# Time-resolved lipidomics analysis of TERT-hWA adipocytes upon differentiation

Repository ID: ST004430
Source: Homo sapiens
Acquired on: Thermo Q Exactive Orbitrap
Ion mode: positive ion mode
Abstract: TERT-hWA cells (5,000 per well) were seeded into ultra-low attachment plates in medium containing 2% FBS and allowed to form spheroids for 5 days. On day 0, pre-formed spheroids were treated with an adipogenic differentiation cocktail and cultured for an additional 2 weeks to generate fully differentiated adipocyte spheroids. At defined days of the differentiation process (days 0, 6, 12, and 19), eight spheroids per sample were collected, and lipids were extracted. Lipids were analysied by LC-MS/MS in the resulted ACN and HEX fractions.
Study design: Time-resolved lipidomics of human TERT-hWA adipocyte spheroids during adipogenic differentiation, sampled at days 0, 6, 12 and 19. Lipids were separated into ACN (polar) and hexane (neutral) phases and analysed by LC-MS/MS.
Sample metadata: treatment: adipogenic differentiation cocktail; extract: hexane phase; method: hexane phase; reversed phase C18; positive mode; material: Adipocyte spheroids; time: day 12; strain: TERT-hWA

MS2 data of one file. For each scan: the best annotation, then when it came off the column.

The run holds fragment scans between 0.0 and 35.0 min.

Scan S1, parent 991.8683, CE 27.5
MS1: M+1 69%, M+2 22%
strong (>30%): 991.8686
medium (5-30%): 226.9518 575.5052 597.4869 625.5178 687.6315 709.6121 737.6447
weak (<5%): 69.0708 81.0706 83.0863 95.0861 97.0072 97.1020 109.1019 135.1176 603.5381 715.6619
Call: Tentative composition C63H116NaO6+. Eluted at 1430 s.
Fragment ions: 69.0708 C5H9+; 81.0706 C6H9+; 83.0863 C6H11+; 95.0861 C7H11+; 97.1020 C7H13+; 109.1019 C8H13+; 135.1176 C10H15+; 597.4869 C37H66NaO4+; 603.5381 C39H71O4+; 625.5178 C39H70NaO4+; 709.6121 C45H82NaO4+; 991.8686 C63H116NaO6+ precursor

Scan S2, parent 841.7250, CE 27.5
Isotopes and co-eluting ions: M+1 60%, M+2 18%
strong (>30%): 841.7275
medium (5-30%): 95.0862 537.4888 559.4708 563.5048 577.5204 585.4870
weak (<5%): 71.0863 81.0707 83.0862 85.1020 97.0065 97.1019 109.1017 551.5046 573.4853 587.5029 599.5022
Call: C52H98NaO6+; most likely C52H98O6 as [M+Na]+. No structure assigned. Class: Glycerolipids. Estimated probability 0.91. Eluted at 1259 s.
Fragment ions: 71.0863 C5H11+; 81.0707 C6H9+; 83.0862 C6H11+; 85.1020 C6H13+; 95.0862 C7H11+; 97.1019 C7H13+; 109.1017 C8H13+; 559.4708 C34H64NaO4+; 573.4853 C35H66NaO4+; 585.4870 C36H66NaO4+; 587.5029 C36H68NaO4+; 599.5022 C37H68NaO4+; 841.7275 C52H98NaO6+ precursor

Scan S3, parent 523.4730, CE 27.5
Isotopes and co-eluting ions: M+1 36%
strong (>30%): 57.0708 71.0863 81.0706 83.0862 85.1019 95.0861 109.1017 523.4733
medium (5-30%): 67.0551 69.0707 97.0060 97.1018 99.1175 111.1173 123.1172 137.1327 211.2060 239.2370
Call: Composition C33H63O4+; not identified further. Class: Glycerolipids. Estimated probability 1.00. Eluted at 1241 s.
Fragment ions: 57.0708 C4H9+; 67.0551 C5H7+; 69.0707 C5H9+; 71.0863 C5H11+; 81.0706 C6H9+; 83.0862 C6H11+; 85.1019 C6H13+; 95.0861 C7H11+; 97.1018 C7H13+; 99.1175 C7H15+; 109.1017 C8H13+; 111.1173 C8H15+; 123.1172 C9H15+; 137.1327 C10H17+; 211.2060 C14H27O+; 239.2370 C16H31O+; 523.4733 C33H63O4+ precursor

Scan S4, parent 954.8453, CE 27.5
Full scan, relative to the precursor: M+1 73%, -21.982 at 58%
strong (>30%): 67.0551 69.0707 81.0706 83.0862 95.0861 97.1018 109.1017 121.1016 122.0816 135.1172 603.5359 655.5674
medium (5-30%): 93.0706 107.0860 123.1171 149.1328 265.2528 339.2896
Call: Composition C61H112NO6+; not identified further. Class: Glycerolipids. Estimated probability 1.00. Eluted at 1294 s.
Fragment ions: 67.0551 C5H7+; 69.0707 C5H9+; 81.0706 C6H9+; 83.0862 C6H11+; 93.0706 C7H9+; 95.0861 C7H11+; 97.1018 C7H13+; 107.0860 C8H11+; 109.1017 C8H13+; 121.1016 C9H13+; 123.1171 C9H15+; 135.1172 C10H15+; 149.1328 C11H17+; 265.2528 C18H33O+; 339.2896 C21H39O3+; 603.5359 C39H71O4+; 655.5674 C43H75O4+

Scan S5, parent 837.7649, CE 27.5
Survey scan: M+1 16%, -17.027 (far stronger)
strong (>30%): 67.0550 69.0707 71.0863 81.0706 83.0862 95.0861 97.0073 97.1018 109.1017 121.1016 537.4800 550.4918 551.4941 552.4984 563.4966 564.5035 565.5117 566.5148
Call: Composition C51H101N2O6+; not identified further. This ion alone may not settle the call. Estimated probability 0.98. Eluted at 1188 s.
Fragment ions: 67.0550 C5H7+; 69.0707 C5H9+; 71.0863 C5H11+; 81.0706 C6H9+; 83.0862 C6H11+; 95.0861 C7H11+; 97.1018 C7H13+; 109.1017 C8H13+; 121.1016 C9H13+; 564.5035 C35H66NO4+; 566.5148 C35H68NO4+

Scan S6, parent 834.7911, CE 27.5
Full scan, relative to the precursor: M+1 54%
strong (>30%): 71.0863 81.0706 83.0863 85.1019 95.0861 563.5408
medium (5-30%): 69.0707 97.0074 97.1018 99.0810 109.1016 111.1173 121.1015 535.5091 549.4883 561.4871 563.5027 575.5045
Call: C53H104NO5+; most likely C53H100O5 as [M+NH4]+. No structure assigned. Class: Glycerolipids. Estimated probability 0.97. Eluted at 1306 s.
Fragment ions: 69.0707 C5H9+; 71.0863 C5H11+; 81.0706 C6H9+; 83.0863 C6H11+; 85.1019 C6H13+; 95.0861 C7H11+; 97.1018 C7H13+; 99.0810 C6H11O+; 109.1016 C8H13+; 111.1173 C8H15+; 121.1015 C9H13+; 535.5091 C35H67O3+; 549.4883 C35H65O4+; 563.5408 C37H71O3+

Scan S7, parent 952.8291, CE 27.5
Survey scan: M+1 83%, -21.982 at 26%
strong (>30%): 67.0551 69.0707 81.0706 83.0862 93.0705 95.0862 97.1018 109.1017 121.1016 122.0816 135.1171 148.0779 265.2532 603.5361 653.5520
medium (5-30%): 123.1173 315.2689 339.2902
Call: Composition C61H110NO6+; not identified further. Estimated probability 1.00. Eluted at 1236 s.
Fragment ions: 67.0551 C5H7+; 69.0707 C5H9+; 81.0706 C6H9+; 83.0862 C6H11+; 93.0705 C7H9+; 95.0862 C7H11+; 97.1018 C7H13+; 109.1017 C8H13+; 121.1016 C9H13+; 123.1173 C9H15+; 135.1171 C10H15+; 265.2532 C18H33O+; 315.2689 C22H35O+; 339.2902 C21H39O3+; 603.5361 C39H71O4+; 653.5520 C43H73O4+

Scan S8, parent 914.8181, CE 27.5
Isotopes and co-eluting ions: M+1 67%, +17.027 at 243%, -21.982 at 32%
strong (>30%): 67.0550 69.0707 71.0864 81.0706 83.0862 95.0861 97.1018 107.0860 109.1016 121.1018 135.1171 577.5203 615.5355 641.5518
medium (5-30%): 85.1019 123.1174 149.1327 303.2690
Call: Level 3: TG 55:4 | C58H104O6 | [M+NH4]+. Eluted at 1274 s.
Fragment ions: 67.0550 C5H7+; 69.0707 C5H9+; 71.0864 C5H11+; 81.0706 C6H9+; 83.0862 C6H11+; 85.1019 C6H13+; 95.0861 C7H11+; 97.1018 C7H13+; 107.0860 C8H11+; 109.1016 C8H13+; 121.1018 C9H13+; 123.1174 C9H15+; 135.1171 C10H15+; 149.1327 C11H17+; 303.2690 C21H35O+; 577.5203 C37H69O4+; 615.5355 C40H71O4+; 641.5518 C42H73O4+

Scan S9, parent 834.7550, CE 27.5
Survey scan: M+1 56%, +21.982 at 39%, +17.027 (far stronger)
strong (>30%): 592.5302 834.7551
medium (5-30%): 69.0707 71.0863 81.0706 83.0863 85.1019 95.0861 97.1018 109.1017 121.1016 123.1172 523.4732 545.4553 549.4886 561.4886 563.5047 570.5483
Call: Composition C52H100NO6+; not identified further. Class: Glycerolipids. Estimated probability 0.97. Eluted at 1227 s.
Fragment ions: 69.0707 C5H9+; 71.0863 C5H11+; 81.0706 C6H9+; 83.0863 C6H11+; 85.1019 C6H13+; 95.0861 C7H11+; 97.1018 C7H13+; 109.1017 C8H13+; 121.1016 C9H13+; 123.1172 C9H15+; 523.4732 C33H63O4+; 549.4886 C35H65O4+; 561.4886 C36H65O4+; 563.5047 C36H67O4+; 570.5483 C35H72NO4+; 592.5302 C37H70NO4+; 834.7551 C52H100NO6+ precursor

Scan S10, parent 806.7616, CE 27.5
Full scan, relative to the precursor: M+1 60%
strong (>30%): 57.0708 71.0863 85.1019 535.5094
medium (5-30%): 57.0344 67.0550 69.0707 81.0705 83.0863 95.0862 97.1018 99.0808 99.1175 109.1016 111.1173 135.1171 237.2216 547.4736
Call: C51H100NO5+; most likely C51H96O5 as [M+NH4]+. No structure assigned. Class: Glycerolipids. Estimated probability 0.92. Eluted at 1249 s.
Fragment ions: 57.0344 C3H5O+; 57.0708 C4H9+; 67.0550 C5H7+; 69.0707 C5H9+; 71.0863 C5H11+; 81.0705 C6H9+; 83.0863 C6H11+; 85.1019 C6H13+; 95.0862 C7H11+; 97.1018 C7H13+; 99.0808 C6H11O+; 99.1175 C7H15+; 109.1016 C8H13+; 111.1173 C8H15+; 135.1171 C10H15+; 237.2216 C16H29O+; 535.5094 C35H67O3+

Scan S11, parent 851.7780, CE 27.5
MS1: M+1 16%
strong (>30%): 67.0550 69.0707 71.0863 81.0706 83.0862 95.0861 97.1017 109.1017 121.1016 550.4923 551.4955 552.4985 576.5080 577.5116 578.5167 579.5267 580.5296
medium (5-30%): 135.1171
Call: Composition C52H103N2O6+; not identified further. This ion alone may not settle the call. Estimated probability 0.92. Eluted at 1219 s.
Fragment ions: 67.0550 C5H7+; 69.0707 C5H9+; 71.0863 C5H11+; 81.0706 C6H9+; 83.0862 C6H11+; 95.0861 C7H11+; 97.1017 C7H13+; 109.1017 C8H13+; 121.1016 C9H13+; 135.1171 C10H15+; 552.4985 C34H66NO4+; 577.5116 C36H67NO4+•; 578.5167 C36H68NO4+

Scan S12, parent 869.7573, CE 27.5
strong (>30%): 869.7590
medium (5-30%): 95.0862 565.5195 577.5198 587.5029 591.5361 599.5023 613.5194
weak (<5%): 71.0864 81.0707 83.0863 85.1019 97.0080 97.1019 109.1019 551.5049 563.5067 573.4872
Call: C54H102NaO6+; most likely C54H102O6 as [M+Na]+. No structure assigned. Estimated probability 0.93. Eluted at 1327 s.
Fragment ions: 71.0864 C5H11+; 81.0707 C6H9+; 83.0863 C6H11+; 85.1019 C6H13+; 95.0862 C7H11+; 97.1019 C7H13+; 109.1019 C8H13+; 563.5067 C36H67O4+; 573.4872 C35H66NaO4+; 587.5029 C36H68NaO4+; 599.5023 C37H68NaO4+; 613.5194 C38H70NaO4+; 869.7590 C54H102NaO6+ precursor

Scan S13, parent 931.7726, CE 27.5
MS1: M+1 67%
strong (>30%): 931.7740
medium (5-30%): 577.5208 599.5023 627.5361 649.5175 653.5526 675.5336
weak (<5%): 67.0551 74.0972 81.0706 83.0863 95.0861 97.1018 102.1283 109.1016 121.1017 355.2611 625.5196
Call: C59H104NaO6+; most likely C59H104O6 as [M+Na]+. No structure assigned. Class: Glycerolipids. Estimated probability 0.95. Eluted at 1252 s.
Fragment ions: 67.0551 C5H7+; 81.0706 C6H9+; 83.0863 C6H11+; 95.0861 C7H11+; 97.1018 C7H13+; 109.1016 C8H13+; 121.1017 C9H13+; 355.2611 C22H36NaO2+; 599.5023 C37H68NaO4+; 649.5175 C41H70NaO4+; 675.5336 C43H72NaO4+; 931.7740 C59H104NaO6+ precursor

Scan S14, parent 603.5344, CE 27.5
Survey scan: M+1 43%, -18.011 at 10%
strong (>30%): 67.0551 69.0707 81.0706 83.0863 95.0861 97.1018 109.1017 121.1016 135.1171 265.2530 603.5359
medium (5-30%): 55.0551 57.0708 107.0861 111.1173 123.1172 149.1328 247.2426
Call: Composition C39H71O4+; not identified further. Class: Glycerolipids. Estimated probability 1.00. Eluted at 1278 s.
Fragment ions: 55.0551 C4H7+; 57.0708 C4H9+; 67.0551 C5H7+; 69.0707 C5H9+; 81.0706 C6H9+; 83.0863 C6H11+; 95.0861 C7H11+; 97.1018 C7H13+; 107.0861 C8H11+; 109.1017 C8H13+; 111.1173 C8H15+; 121.1016 C9H13+; 123.1172 C9H15+; 135.1171 C10H15+; 149.1328 C11H17+; 247.2426 C18H31+; 265.2530 C18H33O+; 603.5359 C39H71O4+ precursor

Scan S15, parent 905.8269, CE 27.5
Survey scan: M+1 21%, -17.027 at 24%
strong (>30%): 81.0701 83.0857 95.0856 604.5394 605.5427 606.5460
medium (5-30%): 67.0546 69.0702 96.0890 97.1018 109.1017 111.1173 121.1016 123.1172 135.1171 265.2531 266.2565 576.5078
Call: Composition C56H109N2O6+; not identified further. This ion alone may not settle the call. Estimated probability 0.91. Eluted at 1270 s.
Fragment ions: 67.0546 C5H7+; 69.0702 C5H9+; 81.0701 C6H9+; 83.0857 C6H11+; 95.0856 C7H11+; 97.1018 C7H13+; 109.1017 C8H13+; 111.1173 C8H15+; 121.1016 C9H13+; 123.1172 C9H15+; 135.1171 C10H15+; 265.2531 C18H33O+; 605.5427 C38H71NO4+•; 606.5460 C38H72NO4+

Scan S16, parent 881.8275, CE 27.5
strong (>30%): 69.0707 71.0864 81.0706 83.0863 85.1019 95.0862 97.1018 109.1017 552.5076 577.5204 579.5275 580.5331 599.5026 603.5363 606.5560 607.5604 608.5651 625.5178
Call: Composition C54H109N2O6+; not identified further. This ion alone may not settle the call. Estimated probability 0.96. Eluted at 1351 s.
Fragment ions: 69.0707 C5H9+; 71.0864 C5H11+; 81.0706 C6H9+; 83.0863 C6H11+; 85.1019 C6H13+; 95.0862 C7H11+; 97.1018 C7H13+; 109.1017 C8H13+; 577.5204 C32H69N2O6+; 580.5331 C36H70NO4+; 599.5026 C34H67N2O6+; 603.5363 C34H71N2O6+; 608.5651 C38H74NO4+

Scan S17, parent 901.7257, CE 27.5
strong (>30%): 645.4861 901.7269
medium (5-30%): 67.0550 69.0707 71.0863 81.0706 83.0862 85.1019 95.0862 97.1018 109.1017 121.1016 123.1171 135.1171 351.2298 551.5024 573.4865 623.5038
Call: C57H98NaO6+; most likely C57H98O6 as [M+Na]+. No structure assigned. Estimated probability 0.95. Eluted at 1197 s.
Fragment ions: 67.0550 C5H7+; 69.0707 C5H9+; 71.0863 C5H11+; 81.0706 C6H9+; 83.0862 C6H11+; 85.1019 C6H13+; 95.0862 C7H11+; 97.1018 C7H13+; 109.1017 C8H13+; 121.1016 C9H13+; 123.1171 C9H15+; 135.1171 C10H15+; 351.2298 C22H32NaO2+; 551.5024 C33H68NaO4+; 573.4865 C35H66NaO4+; 645.4861 C41H66NaO4+; 901.7269 C57H98NaO6+ precursor

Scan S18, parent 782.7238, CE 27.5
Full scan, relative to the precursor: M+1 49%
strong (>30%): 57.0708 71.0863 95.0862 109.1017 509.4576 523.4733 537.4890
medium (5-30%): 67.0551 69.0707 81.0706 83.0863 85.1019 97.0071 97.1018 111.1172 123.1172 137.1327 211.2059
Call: Level 3: TG 45:0 | C48H92O6 | [M+NH4]+. Only the total of carbons and double bonds is known. Eluted at 1209 s.
Fragment ions: 57.0708 C4H9+; 67.0551 C5H7+; 69.0707 C5H9+; 71.0863 C5H11+; 81.0706 C6H9+; 83.0863 C6H11+; 85.1019 C6H13+; 95.0862 C7H11+; 97.1018 C7H13+; 109.1017 C8H13+; 111.1172 C8H15+; 123.1172 C9H15+; 137.1327 C10H17+; 211.2059 C14H27O+; 509.4576 C32H61O4+; 523.4733 C33H63O4+; 537.4890 C34H65O4+

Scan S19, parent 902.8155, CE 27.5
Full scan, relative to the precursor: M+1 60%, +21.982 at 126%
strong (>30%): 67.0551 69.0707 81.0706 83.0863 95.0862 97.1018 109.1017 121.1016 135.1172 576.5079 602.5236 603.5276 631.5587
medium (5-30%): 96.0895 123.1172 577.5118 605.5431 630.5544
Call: Composition C57H108NO6+; not identified further. Class: Glycerolipids. Estimated probability 1.00. Eluted at 1208 s.
Fragment ions: 67.0551 C5H7+; 69.0707 C5H9+; 81.0706 C6H9+; 83.0863 C6H11+; 95.0862 C7H11+; 97.1018 C7H13+; 109.1017 C8H13+; 121.1016 C9H13+; 123.1172 C9H15+; 135.1172 C10H15+; 577.5118 C36H67NO4+•; 603.5276 C38H69NO4+•; 605.5431 C38H71NO4+•; 631.5587 C40H73NO4+•

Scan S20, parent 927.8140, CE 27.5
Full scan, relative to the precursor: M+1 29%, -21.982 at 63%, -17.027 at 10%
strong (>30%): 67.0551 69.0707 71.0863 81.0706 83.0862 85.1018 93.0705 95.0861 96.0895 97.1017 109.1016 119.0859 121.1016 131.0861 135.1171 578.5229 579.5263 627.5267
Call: Composition C58H107N2O6+; not identified further. This ion alone may not settle the call. Estimated probability 0.94. Eluted at 1202 s.
Fragment ions: 67.0551 C5H7+; 69.0707 C5H9+; 71.0863 C5H11+; 81.0706 C6H9+; 83.0862 C6H11+; 85.1018 C6H13+; 93.0705 C7H9+; 95.0861 C7H11+; 97.1017 C7H13+; 109.1016 C8H13+; 119.0859 C9H11+; 121.1016 C9H13+; 131.0861 C10H11+; 135.1171 C10H15+; 579.5263 C39H67N2O+; 627.5267 C40H69NO4+•

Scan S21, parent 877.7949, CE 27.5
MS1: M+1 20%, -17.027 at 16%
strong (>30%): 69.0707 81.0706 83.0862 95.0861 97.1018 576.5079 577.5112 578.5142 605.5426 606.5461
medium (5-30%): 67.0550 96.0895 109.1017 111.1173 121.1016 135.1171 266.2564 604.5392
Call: Composition C54H105N2O6+; not identified further. This ion alone may not settle the call. Estimated probability 0.94. Eluted at 1211 s.
Fragment ions: 67.0550 C5H7+; 69.0707 C5H9+; 81.0706 C6H9+; 83.0862 C6H11+; 95.0861 C7H11+; 97.1018 C7H13+; 109.1017 C8H13+; 111.1173 C8H15+; 121.1016 C9H13+; 135.1171 C10H15+; 577.5112 C36H67NO4+•; 578.5142 C36H68NO4+; 605.5426 C38H71NO4+•; 606.5461 C38H72NO4+

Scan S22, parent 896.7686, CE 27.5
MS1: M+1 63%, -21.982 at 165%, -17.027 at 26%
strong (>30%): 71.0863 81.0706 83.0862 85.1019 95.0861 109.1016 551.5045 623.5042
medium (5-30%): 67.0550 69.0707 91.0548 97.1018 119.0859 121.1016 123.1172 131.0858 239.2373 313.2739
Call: C57H102NO6+; most likely C57H98O6 as [M+NH4]+. No structure assigned. Class: Glycerolipids. Estimated probability 0.99. Eluted at 1195 s.
Fragment ions: 67.0550 C5H7+; 69.0707 C5H9+; 71.0863 C5H11+; 81.0706 C6H9+; 83.0862 C6H11+; 85.1019 C6H13+; 91.0548 C7H7+; 95.0861 C7H11+; 97.1018 C7H13+; 109.1016 C8H13+; 119.0859 C9H11+; 121.1016 C9H13+; 123.1172 C9H15+; 131.0858 C10H11+; 239.2373 C16H31O+; 313.2739 C19H37O3+; 551.5045 C35H67O4+; 623.5042 C41H67O4+

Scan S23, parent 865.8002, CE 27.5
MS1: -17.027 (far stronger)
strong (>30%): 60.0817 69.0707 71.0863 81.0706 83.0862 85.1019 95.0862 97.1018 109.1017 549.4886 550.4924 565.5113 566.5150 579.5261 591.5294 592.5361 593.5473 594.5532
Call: Composition C53H105N2O6+; not identified further. This ion alone may not settle the call. Estimated probability 0.94. Eluted at 1252 s.
Fragment ions: 60.0817 C3H10N+; 69.0707 C5H9+; 71.0863 C5H11+; 81.0706 C6H9+; 83.0862 C6H11+; 85.1019 C6H13+; 95.0862 C7H11+; 97.1018 C7H13+; 109.1017 C8H13+; 566.5150 C35H68NO4+

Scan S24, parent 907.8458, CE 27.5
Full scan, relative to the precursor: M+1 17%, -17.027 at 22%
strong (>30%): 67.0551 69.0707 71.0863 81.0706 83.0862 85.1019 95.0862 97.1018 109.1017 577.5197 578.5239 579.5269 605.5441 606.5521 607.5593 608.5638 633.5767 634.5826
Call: Composition C56H111N2O6+; not identified further. This ion alone may not settle the call. Estimated probability 0.98. Eluted at 1342 s.
Fragment ions: 67.0551 C5H7+; 69.0707 C5H9+; 71.0863 C5H11+; 81.0706 C6H9+; 83.0862 C6H11+; 85.1019 C6H13+; 95.0862 C7H11+; 97.1018 C7H13+; 109.1017 C8H13+; 608.5638 C38H74NO4+; 634.5826 C40H76NO4+

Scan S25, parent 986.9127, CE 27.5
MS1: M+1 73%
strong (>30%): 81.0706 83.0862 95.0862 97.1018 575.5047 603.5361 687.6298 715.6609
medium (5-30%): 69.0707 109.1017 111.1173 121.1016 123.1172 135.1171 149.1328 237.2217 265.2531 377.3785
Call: [M+NH4]+ of TG 60:3, C63H116O6 (rule-based lipid annotation). Sum composition; the individual chains are not resolved. Eluted at 1432 s.
Fragment ions: 69.0707 C5H9+; 81.0706 C6H9+; 83.0862 C6H11+; 95.0862 C7H11+; 97.1018 C7H13+; 109.1017 C8H13+; 111.1173 C8H15+; 121.1016 C9H13+; 123.1172 C9H15+; 135.1171 C10H15+; 149.1328 C11H17+; 237.2217 C16H29O+; 265.2531 C18H33O+; 377.3785 C26H49O+; 575.5047 C37H67O4+; 603.5361 C39H71O4+; 687.6298 C45H83O4+; 715.6609 C47H87O4+
